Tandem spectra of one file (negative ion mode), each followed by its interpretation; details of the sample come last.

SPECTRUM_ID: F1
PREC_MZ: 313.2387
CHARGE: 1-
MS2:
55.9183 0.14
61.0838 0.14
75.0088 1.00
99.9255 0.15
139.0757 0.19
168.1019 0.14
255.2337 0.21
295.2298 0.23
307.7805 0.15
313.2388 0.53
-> Composition C18H33O4-; not identified further. Confidence 0.97. Eluted at 1.1 min. CE 57.
Candidates for C18H34O4 [M-H]-, with the chance of each: 2-hexadecanoyloxyacetic acid, CCCCCCCCCCCCCCCC(=O)OCC(=O)O: 20%; other: 80%
Peaks: 313.2388: precursor; 255.2337: C16H31O2- loss of C2H2O2; 139.0757: C8H11O2-; 75.0088: C2H3O3-

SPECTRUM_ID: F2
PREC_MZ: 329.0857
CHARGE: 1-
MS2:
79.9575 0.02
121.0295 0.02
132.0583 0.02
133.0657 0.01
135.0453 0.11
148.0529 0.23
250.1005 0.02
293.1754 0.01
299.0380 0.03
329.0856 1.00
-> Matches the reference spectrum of 4,4'-Sulfonylbis[2-(prop-2-en-1-yl)phenol]. Formula C18H18O4S, ion [M-H]-, structure C=CCc1cc(S(=O)(=O)c2ccc(O)c(CC=C)c2)ccc1O. Eluted at 1.1 min. CE 57.
Peaks: 329.0856: precursor; 299.0380: C16H11O4S- loss of C2H6; 148.0529: C9H8O2-•; 135.0453: C8H7O2-; 133.0657: C9H9O-; 121.0295: C7H5O2-

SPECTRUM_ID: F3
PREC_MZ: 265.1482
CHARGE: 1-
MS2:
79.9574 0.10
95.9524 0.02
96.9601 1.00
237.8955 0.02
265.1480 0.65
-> Dodecyl sulfate, CCCCCCCCCCCCOS(=O)(=O)O or a close isomer (C12H26O4S, [M-H]-). Class: Organic sulfuric acids and derivatives. Confidence 0.91. Eluted at 1.1 min. CE 57.
Candidates for C12H26O4S [M-H]-, with the chance of each: Dodecyl sulfate, CCCCCCCCCCCCOS(=O)(=O)O: 91%; other: 9%
Peaks: 265.1480: precursor; 96.9601: HO4S-

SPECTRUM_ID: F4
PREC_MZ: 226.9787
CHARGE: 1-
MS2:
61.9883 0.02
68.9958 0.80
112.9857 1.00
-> Composition C4HF6O4-; not identified further. Confidence 0.95. Eluted at 1.3 min. CE 57.
Peaks: 112.9857: C2F3O2-; 68.9958: CF3-

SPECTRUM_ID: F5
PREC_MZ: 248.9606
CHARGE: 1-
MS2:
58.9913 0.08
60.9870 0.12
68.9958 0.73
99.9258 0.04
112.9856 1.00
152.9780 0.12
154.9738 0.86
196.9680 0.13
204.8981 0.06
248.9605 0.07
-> Composition C4F6NaO4-; not identified further. Another ion of the same compound would help confirm this. Confidence 0.93. Eluted at 1.3 min. CE 57.
Peaks: 248.9605: precursor; 154.9738: C2F4NaO2- loss of C2F2O2; 112.9856: C2F3O2-; 68.9958: CF3-

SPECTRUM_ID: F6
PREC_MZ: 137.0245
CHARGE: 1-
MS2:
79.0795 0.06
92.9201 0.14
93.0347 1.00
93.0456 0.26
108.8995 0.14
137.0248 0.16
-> Composition C7H5O3-; not identified further. Confidence 0.99. Eluted at 1.6 min. CE 57.
Peaks: 137.0248: precursor; 93.0347: C6H5O- loss of CO2

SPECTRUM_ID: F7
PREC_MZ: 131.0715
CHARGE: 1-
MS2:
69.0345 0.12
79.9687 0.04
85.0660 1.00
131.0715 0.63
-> Composition C6H11O3-; not identified further. Confidence 1.00. Eluted at 1.7 min. CE 57.
Peaks: 131.0715: precursor; 85.0660: C5H9O- loss of CH2O2; 69.0345: C4H5O- loss of C2H6O2

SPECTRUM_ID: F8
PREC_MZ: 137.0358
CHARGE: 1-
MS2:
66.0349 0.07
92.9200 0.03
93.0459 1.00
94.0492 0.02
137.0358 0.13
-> Likely formula C6H6N2O2 ([M-H]-, ion C6H5N2O2-). Confidence 0.98. Eluted at 1.7 min. CE 57.
Candidates for C6H6N2O2 [M-H]-, with the chance of each: Urocanic acid, O=C(O)C=Cc1cnc[nH]1: 14%; 2-aminonicotinic acid, Nc1ncccc1C(=O)O: 6%; 2-(2H-pyrimidin-5-ylidene)acetic acid, O=C(O)C=C1C=NCN=C1: 5%; 1H-1,4-diazepine-2-carboxylic acid, O=C(O)C1=CN=CC=CN1: 4%; other: 71%
Peaks: 137.0358: precursor; 93.0459: C5H5N2- loss of CO2; 66.0349: C4H4N- loss of C2HNO2

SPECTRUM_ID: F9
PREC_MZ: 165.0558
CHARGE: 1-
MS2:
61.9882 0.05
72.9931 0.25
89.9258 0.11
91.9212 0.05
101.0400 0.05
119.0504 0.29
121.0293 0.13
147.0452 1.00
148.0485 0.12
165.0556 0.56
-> Composition C9H9O3-; not identified further. Confidence 1.00. Eluted at 1.9 min. CE 57.
Peaks: 165.0556: precursor; 147.0452: C9H7O2- loss of H2O; 121.0293: C7H5O2- loss of C2H4O; 119.0504: C8H7O- loss of CH2O2; 101.0400: C8H5- loss of CH2O2 + H2O; 72.9931: C2HO3- loss of C7H8

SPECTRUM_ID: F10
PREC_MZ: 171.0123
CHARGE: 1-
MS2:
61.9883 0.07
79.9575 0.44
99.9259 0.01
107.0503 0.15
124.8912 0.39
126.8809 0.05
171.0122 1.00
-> Composition C7H7O3S-; not identified further. Class: Benzene and substituted derivatives. Confidence 1.00. Eluted at 2.2 min. CE 57.
Peaks: 171.0122: precursor; 107.0503: C7H7O- loss of O2S

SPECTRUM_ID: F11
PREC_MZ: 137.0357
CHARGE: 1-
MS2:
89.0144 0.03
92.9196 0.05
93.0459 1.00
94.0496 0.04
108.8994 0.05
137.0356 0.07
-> Likely formula C6H6N2O2 ([M-H]-, ion C6H5N2O2-). Confidence 0.97. Eluted at 3.4 min. CE 57.
Candidates for C6H6N2O2 [M-H]-, with the chance of each: Urocanic acid, O=C(O)C=Cc1cnc[nH]1: 12%; 2-aminonicotinic acid, Nc1ncccc1C(=O)O: 6%; 2-(2H-pyrimidin-5-ylidene)acetic acid, O=C(O)C=C1C=NCN=C1: 5%; 1H-1,4-diazepine-2-carboxylic acid, O=C(O)C1=CN=CC=CN1: 4%; other: 73%
Peaks: 137.0356: precursor; 93.0459: C5H5N2- loss of CO2

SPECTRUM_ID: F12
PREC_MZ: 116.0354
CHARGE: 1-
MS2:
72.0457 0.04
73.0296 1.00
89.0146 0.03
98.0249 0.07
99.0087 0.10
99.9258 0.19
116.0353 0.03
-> Composition C4H6NO3-; not identified further. Confidence 1.00. Eluted at 3.8 min. CE 57.
Peaks: 116.0353: precursor; 99.0087: C4H3O3- loss of NH3; 98.0249: C4H4NO2- loss of H2O; 73.0296: C3H5O2- loss of HNCO; 72.0457: C3H6NO- loss of CO2

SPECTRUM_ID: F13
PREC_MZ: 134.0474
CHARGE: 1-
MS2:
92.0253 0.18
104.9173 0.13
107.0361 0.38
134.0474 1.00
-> Composition C5H4N5-; not identified further. Confidence 1.00. Eluted at 4.8 min. CE 57.
Peaks: 134.0474: precursor; 107.0361: C4H3N4- loss of HCN; 92.0253: C4H2N3- loss of CH2N2

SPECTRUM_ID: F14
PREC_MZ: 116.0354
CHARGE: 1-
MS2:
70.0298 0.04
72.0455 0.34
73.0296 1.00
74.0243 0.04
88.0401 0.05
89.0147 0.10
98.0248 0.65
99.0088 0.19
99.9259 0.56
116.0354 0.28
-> Composition C4H6NO3-; not identified further. Confidence 1.00. Eluted at 5.3 min. CE 57.
Peaks: 116.0354: precursor; 99.0088: C4H3O3- loss of NH3; 98.0248: C4H4NO2- loss of H2O; 88.0401: C3H6NO2- loss of CO; 74.0243: C2H4NO2- loss of C2H2O; 73.0296: C3H5O2- loss of HNCO; 72.0455: C3H6NO- loss of CO2; 70.0298: C3H4NO- loss of CH2O2

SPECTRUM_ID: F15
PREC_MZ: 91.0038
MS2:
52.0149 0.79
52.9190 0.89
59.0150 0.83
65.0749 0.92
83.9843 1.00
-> Unassigned. Eluted at 7.4 min. CE 57.

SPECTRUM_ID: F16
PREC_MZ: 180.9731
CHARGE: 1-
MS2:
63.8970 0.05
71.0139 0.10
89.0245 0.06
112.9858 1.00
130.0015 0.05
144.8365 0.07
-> Likely formula C2HF3O2 ([M-H+HCOONa]-, ion C3HF3NaO4-). Class: Carboxylic acids and derivatives. Another ion of the same compound would help confirm this. Confidence 0.91. Eluted at 7.7 min. CE 57.
Peaks: 112.9858: C2F3O2- loss of CHNaO2

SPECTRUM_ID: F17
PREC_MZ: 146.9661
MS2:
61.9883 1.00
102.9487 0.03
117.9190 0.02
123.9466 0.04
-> No annotation. Eluted at 8.1 min. CE 57.

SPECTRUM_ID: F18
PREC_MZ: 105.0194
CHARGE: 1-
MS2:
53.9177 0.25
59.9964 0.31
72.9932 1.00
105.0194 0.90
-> Likely formula C3H6O4 ([M-H]-, ion C3H5O4-). Confidence 0.90. Eluted at 8.2 min. CE 57.
Candidates for C3H6O4 [M-H]-, with the chance of each: Glyceric acid, O=C(O)C(O)CO: 16%; other: 84%
Peaks: 105.0194: precursor; 72.9932: C2HO3- loss of CH4O

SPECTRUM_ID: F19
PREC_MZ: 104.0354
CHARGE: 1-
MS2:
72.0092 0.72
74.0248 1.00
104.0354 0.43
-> [M-H]- of C3H7NO3: SERINE, NC(CO)C(=O)O. Class: Carboxylic acids and derivatives. Confidence 0.92. Eluted at 8.6 min. CE 57.
Candidates for C3H7NO3 [M-H]-, with the chance of each: SERINE, NC(CO)C(=O)O: 92%; other: 8%
Peaks: 104.0354: precursor; 74.0248: C2H4NO2- glycinate; 72.0092: C2H2NO2- loss of CH4O

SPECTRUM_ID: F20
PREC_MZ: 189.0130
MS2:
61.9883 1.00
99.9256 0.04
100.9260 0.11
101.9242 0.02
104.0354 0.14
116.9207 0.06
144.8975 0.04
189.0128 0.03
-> Unknown. Eluted at 8.7 min. CE 57.

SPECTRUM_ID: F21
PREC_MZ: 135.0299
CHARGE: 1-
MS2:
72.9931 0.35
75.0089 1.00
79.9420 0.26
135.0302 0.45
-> Composition C4H7O5-; not identified further. Confidence 1.00. Eluted at 9.4 min. CE 57.
Peaks: 135.0302: precursor; 75.0089: C2H3O3- loss of C2H4O2; 72.9931: C2HO3- loss of C2H6O2

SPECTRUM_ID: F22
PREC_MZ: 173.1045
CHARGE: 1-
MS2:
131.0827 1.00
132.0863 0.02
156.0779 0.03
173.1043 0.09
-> [M-H]- of C6H14N4O2: Arginine, NC(N)=NCCCC(N)C(=O)O. Class: Carboxylic acids and derivatives. Confidence 0.92. Eluted at 9.5 min. CE 57.
Candidates for C6H14N4O2 [M-H]-, with the chance of each: Arginine, NC(N)=NCCCC(N)C(=O)O: 92%; other: 8%
Peaks: 173.1043: precursor; 131.0827: C5H11N2O2- loss of CH2N2

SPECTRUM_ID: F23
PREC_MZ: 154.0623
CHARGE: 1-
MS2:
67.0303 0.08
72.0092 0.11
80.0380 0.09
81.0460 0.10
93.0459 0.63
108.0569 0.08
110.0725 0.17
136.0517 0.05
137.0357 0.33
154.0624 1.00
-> Putatively histidine (C6H9N3O2, [M-H]-): C(c1cnc[nH]1)C(N)C(=O)O. (Carboxylic acids and derivatives). Eluted at 9.6 min. CE 57.
Peaks: 154.0624: precursor; 137.0357: C6H5N2O2- loss of NH3; 136.0517: C6H6N3O- loss of H2O; 110.0725: C5H8N3- loss of CO2; 108.0569: C5H6N3- loss of CH2O2; 93.0459: C5H5N2- loss of CH3NO2; 81.0460: C4H5N2- loss of C2H3NO2; 80.0380: C4H4N2-•; 72.0092: C2H2NO2- loss of C4H6N2; 67.0303: C3H3N2- loss of C3H5NO2

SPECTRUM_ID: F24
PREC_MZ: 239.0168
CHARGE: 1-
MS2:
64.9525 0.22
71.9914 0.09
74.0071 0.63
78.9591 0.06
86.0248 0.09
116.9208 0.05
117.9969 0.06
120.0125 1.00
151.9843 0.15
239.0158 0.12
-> [M-H]-, C6H12N2O4S2, NC(CSSCC(N)C(=O)O)C(=O)O, Cystine [level 2]. Eluted at 10.0 min. CE 57.
Peaks: 239.0158: precursor; 151.9843: C3H6NO2S2- loss of C3H5NO2; 120.0125: C3H6NO2S-; 117.9969: C3H4NO2S-; 86.0248: C3H4NO2-; 74.0071: C2H4NS-; 71.9914: C2H2NS-; 64.9525: HS2-

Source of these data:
Source given for the study: Eggerthella lenta
MS platform: Thermo Q Exactive HF hybrid Orbitrap
Sample: sample: HR_c_TP4i_3; strain: c; material: Bacterial culture supernatant
Title: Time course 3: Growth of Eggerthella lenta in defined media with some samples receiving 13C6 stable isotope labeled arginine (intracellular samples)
